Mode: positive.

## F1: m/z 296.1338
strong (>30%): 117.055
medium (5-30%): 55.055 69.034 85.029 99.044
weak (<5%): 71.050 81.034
C11H22NO8+; most likely C11H18O8 as [M+NH4]+. No structure assigned. Confidence 0.95. Energy setting: 27.5.
Chance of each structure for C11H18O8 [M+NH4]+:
Tuliposide A, C=C(CCO)C(=O)OC1OC(CO)C(O)C(O)C1O: 0.10
CC(=O)CCC(=O)OC1OC(CO)C(O)C(O)C1O (in silico): 0.06
something else: 0.84
Annotated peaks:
55.055: C4H7+
69.034: C4H5O+
71.050: C4H7O+
85.029: C4H5O2+
99.044: C5H7O2+
117.055: C5H9O3+

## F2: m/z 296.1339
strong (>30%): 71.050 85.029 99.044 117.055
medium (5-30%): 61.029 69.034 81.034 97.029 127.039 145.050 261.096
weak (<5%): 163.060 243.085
C11H22NO8+; most likely C11H18O8 as [M+NH4]+. No structure assigned. Confidence 0.97. Energy setting: 27.5.
Annotated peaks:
61.029: C2H5O2+
69.034: C4H5O+
71.050: C4H7O+
81.034: C5H5O+
85.029: C4H5O2+
97.029: C5H5O2+
99.044: C5H7O2+
117.055: C5H9O3+
127.039: C6H7O3+
145.050: C6H9O4+
261.096: C11H17O7+

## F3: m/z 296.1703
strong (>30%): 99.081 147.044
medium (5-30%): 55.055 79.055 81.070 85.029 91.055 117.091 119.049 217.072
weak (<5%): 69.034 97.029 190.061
C12H26NO7+; most likely C12H22O7 as [M+NH4]+. No structure assigned. Confidence 0.94. Energy setting: 27.5.
Annotated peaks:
55.055: C4H7+
69.034: C4H5O+
79.055: C6H7+
81.070: C6H9+
85.029: C4H5O2+
91.055: C7H7+
99.081: C6H11O+
117.091: C6H13O2+
119.049: C8H7O+
147.044: C9H7O2+

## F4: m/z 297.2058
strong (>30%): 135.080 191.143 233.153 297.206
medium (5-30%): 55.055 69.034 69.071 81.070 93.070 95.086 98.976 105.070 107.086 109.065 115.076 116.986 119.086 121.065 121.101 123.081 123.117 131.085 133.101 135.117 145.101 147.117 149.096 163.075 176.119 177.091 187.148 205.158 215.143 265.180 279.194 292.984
Composition C17H29O4+; not identified further. Confidence 0.99. Energy setting: 27.5.
Annotated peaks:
55.055: C4H7+
69.034: C4H5O+
69.071: C5H9+
81.070: C6H9+
93.070: C7H9+
95.086: C7H11+
105.070: C8H9+
107.086: C8H11+
109.065: C7H9O+
115.076: C6H11O2+
119.086: C9H11+
121.065: C8H9O+
121.101: C9H13+
123.081: C8H11O+
123.117: C9H15+
131.085: C10H11+
133.101: C10H13+
135.080: C9H11O+
135.117: C10H15+
145.101: C11H13+
147.117: C11H15+
149.096: C10H13O+
163.075: C10H11O2+
176.119: C12H16O+•
187.148: C14H19+
191.143: C13H19O+
205.158: C14H21O+
215.143: C15H19O+
233.153: C15H21O2+
265.180: C16H25O3+
297.206: precursor

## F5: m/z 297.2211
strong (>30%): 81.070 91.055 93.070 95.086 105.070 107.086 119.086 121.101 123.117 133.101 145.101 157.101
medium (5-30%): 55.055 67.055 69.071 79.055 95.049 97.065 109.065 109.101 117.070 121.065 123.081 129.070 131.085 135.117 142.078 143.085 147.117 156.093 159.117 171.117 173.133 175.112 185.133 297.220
Composition C21H29O+; not identified further. Confidence 0.99. Energy setting: 27.5.
Annotated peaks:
55.055: C4H7+
67.055: C5H7+
69.071: C5H9+
79.055: C6H7+
81.070: C6H9+
91.055: C7H7+
93.070: C7H9+
95.049: C6H7O+
95.086: C7H11+
97.065: C6H9O+
105.070: C8H9+
107.086: C8H11+
109.065: C7H9O+
109.101: C8H13+
117.070: C9H9+
119.086: C9H11+
121.065: C8H9O+
121.101: C9H13+
123.081: C8H11O+
123.117: C9H15+
129.070: C10H9+
131.085: C10H11+
133.101: C10H13+
135.117: C10H15+
142.078: C11H10+•
143.085: C11H11+
145.101: C11H13+
147.117: C11H15+
157.101: C12H13+
159.117: C12H15+
171.117: C13H15+
173.133: C13H17+
175.112: C12H15O+
185.133: C14H17+
297.220: precursor

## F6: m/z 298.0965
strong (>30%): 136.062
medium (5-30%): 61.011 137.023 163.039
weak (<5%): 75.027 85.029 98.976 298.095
5'-methylthioadenosine, C11H15N5O3S, [M+H]+, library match (level 2). SMILES CSCC1OC(n2cnc3c(N)ncnc32)C(O)C1O. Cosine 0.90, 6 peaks. Energy setting: 27.5.
Annotated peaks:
61.011: C2H5S+
75.027: C3H7S+
136.062: C5H6N5+ protonated adenine
298.095: precursor

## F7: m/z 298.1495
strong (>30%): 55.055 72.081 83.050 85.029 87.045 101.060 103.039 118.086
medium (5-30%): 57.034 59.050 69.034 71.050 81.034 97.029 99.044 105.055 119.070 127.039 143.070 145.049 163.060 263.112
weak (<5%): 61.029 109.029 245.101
Composition C11H24NO8+; not identified further. Confidence 0.99. Energy setting: 27.5.
Annotated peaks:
55.055: C4H7+
57.034: C3H5O+
59.050: C3H7O+
61.029: C2H5O2+
69.034: C4H5O+
71.050: C4H7O+
81.034: C5H5O+
83.050: C5H7O+
85.029: C4H5O2+
87.045: C4H7O2+
97.029: C5H5O2+
99.044: C5H7O2+
101.060: C5H9O2+
103.039: C4H7O3+
105.055: C4H9O3+
109.029: C6H5O2+
119.070: C5H11O3+
127.039: C6H7O3+
143.070: C7H11O3+
145.049: C6H9O4+
163.060: C6H11O5+
263.112: C11H19O7+

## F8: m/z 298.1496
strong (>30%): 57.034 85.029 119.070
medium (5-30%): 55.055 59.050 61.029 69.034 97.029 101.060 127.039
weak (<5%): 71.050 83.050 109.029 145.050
C11H24NO8+; most likely C11H20O8 as [M+NH4]+. No structure assigned. Confidence 1.00. Energy setting: 27.5.
Annotated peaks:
55.055: C4H7+
57.034: C3H5O+
59.050: C3H7O+
61.029: C2H5O2+
69.034: C4H5O+
83.050: C5H7O+
85.029: C4H5O2+
97.029: C5H5O2+
101.060: C5H9O2+
119.070: C5H11O3+
127.039: C6H7O3+
145.050: C6H9O4+

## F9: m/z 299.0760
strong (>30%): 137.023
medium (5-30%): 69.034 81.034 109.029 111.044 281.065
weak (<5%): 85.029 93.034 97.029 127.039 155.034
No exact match. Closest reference: Esculin, O=c1ccc2cc(OC3OC(CO)C(O)C(O)C3O)c(O)cc2o1 ([M+H]+ 341.0867), shifted by -42.0106 (-C2H2O). Likely C13H14O8, observed as [M+H]+. The scaffold is a hypothesis. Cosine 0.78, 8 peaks. Energy setting: 27.5.
Annotated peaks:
69.034: C4H5O+
81.034: C5H5O+
85.029: C4H5O2+
93.034: C6H5O+
97.029: C5H5O2+
109.029: C6H5O2+
137.023: C7H5O3+

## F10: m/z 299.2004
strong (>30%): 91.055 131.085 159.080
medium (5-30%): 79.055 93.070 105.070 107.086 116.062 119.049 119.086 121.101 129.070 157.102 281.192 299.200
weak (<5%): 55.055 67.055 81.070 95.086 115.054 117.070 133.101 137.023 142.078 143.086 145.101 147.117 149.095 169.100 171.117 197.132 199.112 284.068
Composition C20H27O2+; not identified further. Confidence 1.00. Energy setting: 27.5.
Annotated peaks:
55.055: C4H7+
67.055: C5H7+
79.055: C6H7+
91.055: C7H7+
93.070: C7H9+
95.086: C7H11+
105.070: C8H9+
107.086: C8H11+
116.062: C9H8+•
119.049: C8H7O+
119.086: C9H11+
121.101: C9H13+
129.070: C10H9+
131.085: C10H11+
143.086: C11H11+
149.095: C10H13O+
157.102: C12H13+
159.080: C11H11O+
171.117: C13H15+
299.200: precursor

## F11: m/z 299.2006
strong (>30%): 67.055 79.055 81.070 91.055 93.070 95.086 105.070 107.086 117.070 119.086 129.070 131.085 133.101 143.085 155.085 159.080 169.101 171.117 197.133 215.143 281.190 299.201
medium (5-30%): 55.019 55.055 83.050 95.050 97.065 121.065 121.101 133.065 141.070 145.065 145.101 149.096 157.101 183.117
Composition C20H27O2+; not identified further. Confidence 1.00. Energy setting: 27.5.
Annotated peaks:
55.019: C3H3O+
55.055: C4H7+
67.055: C5H7+
79.055: C6H7+
81.070: C6H9+
83.050: C5H7O+
91.055: C7H7+
93.070: C7H9+
95.050: C6H7O+
95.086: C7H11+
97.065: C6H9O+
105.070: C8H9+
107.086: C8H11+
117.070: C9H9+
119.086: C9H11+
121.065: C8H9O+
121.101: C9H13+
129.070: C10H9+
131.085: C10H11+
133.065: C9H9O+
133.101: C10H13+
141.070: C11H9+
143.085: C11H11+
145.065: C10H9O+
145.101: C11H13+
149.096: C10H13O+
155.085: C12H11+
157.101: C12H13+
159.080: C11H11O+
169.101: C13H13+
171.117: C13H15+
183.117: C14H15+
197.133: C15H17+
215.143: C15H19O+
281.190: C20H25O+
299.201: precursor

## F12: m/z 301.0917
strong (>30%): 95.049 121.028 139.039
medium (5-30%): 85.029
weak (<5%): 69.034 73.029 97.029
C13H17O8+; most likely C13H16O8 as [M+H]+. No structure assigned. Confidence 0.96. Energy setting: 27.5.
Chance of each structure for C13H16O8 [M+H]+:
Benzoic acid + 1O, O-Hex, O=C(O)c1ccc(OC2OC(CO)C(O)C(O)C2O)cc1: 0.10
1-(4-Hydroxybenzoyl)glucose, O=C(OC1OC(CO)C(O)C(O)C1O)c1ccc(O)cc1: 0.09
something else: 0.81
Annotated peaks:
85.029: C4H5O2+
95.049: C6H7O+
121.028: C7H5O2+
139.039: C7H7O3+

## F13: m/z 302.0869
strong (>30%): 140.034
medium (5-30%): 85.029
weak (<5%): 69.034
Composition C12H16NO8+; not identified further. Confidence 1.00. Energy setting: 27.5.
Annotated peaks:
69.034: C4H5O+
85.029: C4H5O2+
140.034: C6H6NO3+

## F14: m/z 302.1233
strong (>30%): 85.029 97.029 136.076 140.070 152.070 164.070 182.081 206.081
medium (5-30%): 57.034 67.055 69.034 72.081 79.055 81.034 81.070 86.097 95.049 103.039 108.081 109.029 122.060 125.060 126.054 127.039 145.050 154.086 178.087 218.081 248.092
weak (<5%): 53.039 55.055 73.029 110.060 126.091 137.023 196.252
C13H20NO7+; most likely C13H19NO7 as [M+H]+. No structure assigned. Confidence 0.97. Energy setting: 27.5.
Chance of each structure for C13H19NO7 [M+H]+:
CCC1=C(C)C(=O)N(C2OC(CO)C(O)C(O)C2O)C1=O: 0.35
something else: 0.65
Annotated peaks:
57.034: C3H5O+
67.055: C5H7+
69.034: C4H5O+
72.081: C4H10N+
73.029: C3H5O2+
79.055: C6H7+
81.034: C5H5O+
81.070: C6H9+
85.029: C4H5O2+
86.097: C5H12N+
95.049: C6H7O+
97.029: C5H5O2+
103.039: C4H7O3+
108.081: C7H10N+
109.029: C6H5O2+
122.060: C7H8NO+
125.060: C7H9O2+
126.054: C6H8NO2+
126.091: C7H12NO+
127.039: C6H7O3+
136.076: C8H10NO+
140.070: C7H10NO2+
145.050: C6H9O4+
152.070: C8H10NO2+
154.086: C8H12NO2+
164.070: C9H10NO2+
178.087: C10H12NO2+
182.081: C9H12NO3+
206.081: C11H12NO3+
218.081: C12H12NO3+
248.092: C13H14NO4+

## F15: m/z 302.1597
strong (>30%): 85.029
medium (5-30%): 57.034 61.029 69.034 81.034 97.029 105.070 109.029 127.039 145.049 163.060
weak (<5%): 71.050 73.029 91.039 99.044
C14H20O6, [M+NH4]+: Phenylethyl 2-Glucoside or an isomer (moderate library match). C(COC1OC(CO)C(O)C(O)C1O)c1ccccc1. Energy setting: 27.5.
Annotated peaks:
57.034: C3H5O+
61.029: C2H5O2+
69.034: C4H5O+
71.050: C4H7O+
73.029: C3H5O2+
81.034: C5H5O+
85.029: C4H5O2+
91.039: C3H7O3+
97.029: C5H5O2+
99.044: C5H7O2+
105.070: C8H9+
109.029: C6H5O2+
127.039: C6H7O3+
145.049: C6H9O4+
163.060: C6H11O5+

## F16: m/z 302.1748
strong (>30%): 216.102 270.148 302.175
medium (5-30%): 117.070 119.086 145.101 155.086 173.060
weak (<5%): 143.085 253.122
Spirotetramat BYI08330-enol, C18H23NO3, [M+H]+, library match (level 2). SMILES COC1CCC2(CC1)NC(=O)C(c1cc(C)ccc1C)=C2O No standard was run, so an isomer is possible. Energy setting: 27.5.
Annotated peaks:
117.070: C9H9+
119.086: C9H11+
143.085: C11H11+
145.101: C11H13+
155.086: C12H11+
173.060: C11H9O2+
216.102: C13H14NO2+
253.122: C17H17O2+
270.148: C17H20NO2+
302.175: precursor

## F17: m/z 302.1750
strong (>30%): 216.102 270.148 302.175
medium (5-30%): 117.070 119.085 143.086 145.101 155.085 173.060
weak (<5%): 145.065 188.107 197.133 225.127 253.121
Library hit: Spirotetramat BYI08330-enol; C18H23NO3; [M+H]+; COC1CCC2(CC1)NC(=O)C(c1cc(C)ccc1C)=C2O. No standard was run, so an isomer is possible. Energy setting: 27.5.
Annotated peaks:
117.070: C9H9+
119.085: C9H11+
143.086: C11H11+
145.065: C10H9O+
145.101: C11H13+
155.085: C12H11+
173.060: C11H9O2+
188.107: C12H14NO+
197.133: C15H17+
216.102: C13H14NO2+
225.127: C16H17O+
270.148: C17H20NO2+
302.175: precursor

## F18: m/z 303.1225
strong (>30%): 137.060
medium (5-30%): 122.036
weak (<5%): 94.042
C17H19O5+; most likely C17H18O5 as [M+H]+. No structure assigned. Confidence 0.77. Energy setting: 27.5.
Annotated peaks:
122.036: C7H6O2+•
137.060: C8H9O2+

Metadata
Organism listed for the study: Alsophila spinulosa
MS platform: Q Exactive
Title: Reference metabolome of Alsophila spinulosa, several tissues, redundant spectra removed
